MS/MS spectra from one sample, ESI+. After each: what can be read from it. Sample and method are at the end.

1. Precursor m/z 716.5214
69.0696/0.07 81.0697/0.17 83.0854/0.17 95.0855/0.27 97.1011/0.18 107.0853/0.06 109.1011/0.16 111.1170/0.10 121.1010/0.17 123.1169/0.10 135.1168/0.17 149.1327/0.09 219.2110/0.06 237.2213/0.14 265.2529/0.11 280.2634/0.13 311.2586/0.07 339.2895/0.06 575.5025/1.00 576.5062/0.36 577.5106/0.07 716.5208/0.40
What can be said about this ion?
[M+H]+ of PE 34:2, C39H74NO8P (rule-based lipid annotation). Only the total of carbons and double bonds is known. Eluted at 1094 s.
Peak assignments: m/z 716.5208 C39H75NO8P+ precursor; m/z 575.5025 C37H67O4+; m/z 339.2895 C21H39O3+; m/z 311.2586 C19H35O3+; m/z 280.2634 C18H34NO+; m/z 265.2529 C18H33O+; m/z 237.2213 C16H29O+; m/z 219.2110 C16H27+; m/z 149.1327 C11H17+; m/z 135.1168 C10H15+; m/z 123.1169 C9H15+; m/z 121.1010 C9H13+; m/z 111.1170 C8H15+; m/z 109.1011 C8H13+; m/z 107.0853 C8H11+; m/z 97.1011 C7H13+; m/z 95.0855 C7H11+; m/z 83.0854 C6H11+; m/z 81.0697 C6H9+; m/z 69.0696 C5H9+

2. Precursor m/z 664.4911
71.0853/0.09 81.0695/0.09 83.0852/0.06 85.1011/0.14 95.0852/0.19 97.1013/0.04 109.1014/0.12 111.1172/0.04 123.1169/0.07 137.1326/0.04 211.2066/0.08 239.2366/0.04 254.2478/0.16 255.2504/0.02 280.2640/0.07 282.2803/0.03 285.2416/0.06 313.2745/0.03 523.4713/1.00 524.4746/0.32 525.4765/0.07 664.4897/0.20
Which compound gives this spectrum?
Level 3: PE 30:0 | C35H70NO8P | [M+H]+. Only the total of carbons and double bonds is known. Eluted at 1094 s.
Peak assignments: m/z 664.4897 C35H71NO8P+ precursor; m/z 523.4713 C33H63O4+; m/z 285.2416 C17H33O3+; m/z 280.2640 C18H34NO+; m/z 254.2478 C16H32NO+; m/z 211.2066 C14H27O+; m/z 137.1326 C10H17+; m/z 123.1169 C9H15+; m/z 109.1014 C8H13+; m/z 97.1013 C7H13+; m/z 95.0852 C7H11+; m/z 85.1011 C6H13+; m/z 83.0852 C6H11+; m/z 81.0695 C6H9+; m/z 71.0853 C5H11+

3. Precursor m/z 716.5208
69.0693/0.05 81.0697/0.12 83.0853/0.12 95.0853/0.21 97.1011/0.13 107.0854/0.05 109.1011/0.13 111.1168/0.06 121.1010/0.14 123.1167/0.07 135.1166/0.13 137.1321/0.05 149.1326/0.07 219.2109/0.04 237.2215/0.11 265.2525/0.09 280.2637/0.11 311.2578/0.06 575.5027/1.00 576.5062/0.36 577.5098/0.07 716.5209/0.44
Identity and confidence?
Level 3: PE 34:2 | C39H74NO8P | [M+H]+. Eluted at 1095 s.
Peak assignments: m/z 716.5209 C39H75NO8P+ precursor; m/z 575.5027 C37H67O4+; m/z 311.2578 C19H35O3+; m/z 280.2637 C18H34NO+; m/z 265.2525 C18H33O+; m/z 237.2215 C16H29O+; m/z 219.2109 C16H27+; m/z 149.1326 C11H17+; m/z 137.1321 C10H17+; m/z 135.1166 C10H15+; m/z 123.1167 C9H15+; m/z 121.1010 C9H13+; m/z 111.1168 C8H15+; m/z 109.1011 C8H13+; m/z 107.0854 C8H11+; m/z 97.1011 C7H13+; m/z 95.0853 C7H11+; m/z 83.0853 C6H11+; m/z 81.0697 C6H9+; m/z 69.0693 C5H9+

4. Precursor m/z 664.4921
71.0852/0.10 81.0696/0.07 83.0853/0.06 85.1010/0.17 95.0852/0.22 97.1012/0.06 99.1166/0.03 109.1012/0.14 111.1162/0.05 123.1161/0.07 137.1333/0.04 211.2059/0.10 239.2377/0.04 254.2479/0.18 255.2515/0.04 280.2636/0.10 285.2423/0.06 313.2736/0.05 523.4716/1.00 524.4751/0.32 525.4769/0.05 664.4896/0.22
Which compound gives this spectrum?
Level 3: PE 30:0 | C35H70NO8P | [M+H]+. Eluted at 1096 s.
Peak assignments: m/z 664.4896 C35H71NO8P+ precursor; m/z 523.4716 C33H63O4+; m/z 313.2736 C19H37O3+; m/z 285.2423 C17H33O3+; m/z 280.2636 C18H34NO+; m/z 254.2479 C16H32NO+; m/z 211.2059 C14H27O+; m/z 137.1333 C10H17+; m/z 123.1161 C9H15+; m/z 111.1162 C8H15+; m/z 109.1012 C8H13+; m/z 97.1012 C7H13+; m/z 95.0852 C7H11+; m/z 85.1010 C6H13+; m/z 83.0853 C6H11+; m/z 81.0696 C6H9+; m/z 71.0852 C5H11+

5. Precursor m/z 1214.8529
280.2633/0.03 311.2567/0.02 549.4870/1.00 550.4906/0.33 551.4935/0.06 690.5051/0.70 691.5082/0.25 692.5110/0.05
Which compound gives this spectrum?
Not annotated. Eluted at 1096 s.

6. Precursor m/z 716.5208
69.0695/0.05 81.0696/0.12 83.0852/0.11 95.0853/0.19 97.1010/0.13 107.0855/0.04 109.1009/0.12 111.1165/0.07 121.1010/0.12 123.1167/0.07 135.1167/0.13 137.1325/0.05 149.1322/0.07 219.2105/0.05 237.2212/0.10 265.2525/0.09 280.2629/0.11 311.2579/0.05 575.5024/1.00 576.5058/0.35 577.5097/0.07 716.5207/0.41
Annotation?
Level 3: PE 34:2 | C39H74NO8P | [M+H]+. Eluted at 1096 s.
Peak assignments: m/z 716.5207 C39H75NO8P+ precursor; m/z 575.5024 C37H67O4+; m/z 311.2579 C19H35O3+; m/z 280.2629 C18H34NO+; m/z 265.2525 C18H33O+; m/z 237.2212 C16H29O+; m/z 219.2105 C16H27+; m/z 149.1322 C11H17+; m/z 137.1325 C10H17+; m/z 135.1167 C10H15+; m/z 123.1167 C9H15+; m/z 121.1010 C9H13+; m/z 111.1165 C8H15+; m/z 109.1009 C8H13+; m/z 107.0855 C8H11+; m/z 97.1010 C7H13+; m/z 95.0853 C7H11+; m/z 83.0852 C6H11+; m/z 81.0696 C6H9+; m/z 69.0695 C5H9+

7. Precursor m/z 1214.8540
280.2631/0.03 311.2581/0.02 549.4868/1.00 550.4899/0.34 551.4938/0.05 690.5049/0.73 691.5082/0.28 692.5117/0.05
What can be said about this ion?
Unassigned. Eluted at 1097 s.

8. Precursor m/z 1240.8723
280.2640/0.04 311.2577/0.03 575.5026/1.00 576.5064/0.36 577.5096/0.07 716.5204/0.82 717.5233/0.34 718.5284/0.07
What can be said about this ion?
Not annotated. Eluted at 1098 s.

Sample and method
Sample origin: Pseudoalteromonas
MS platform: impact II
Sample metadata: material: bacterial culture from coral isolate; extract: dried (lyophilized) material
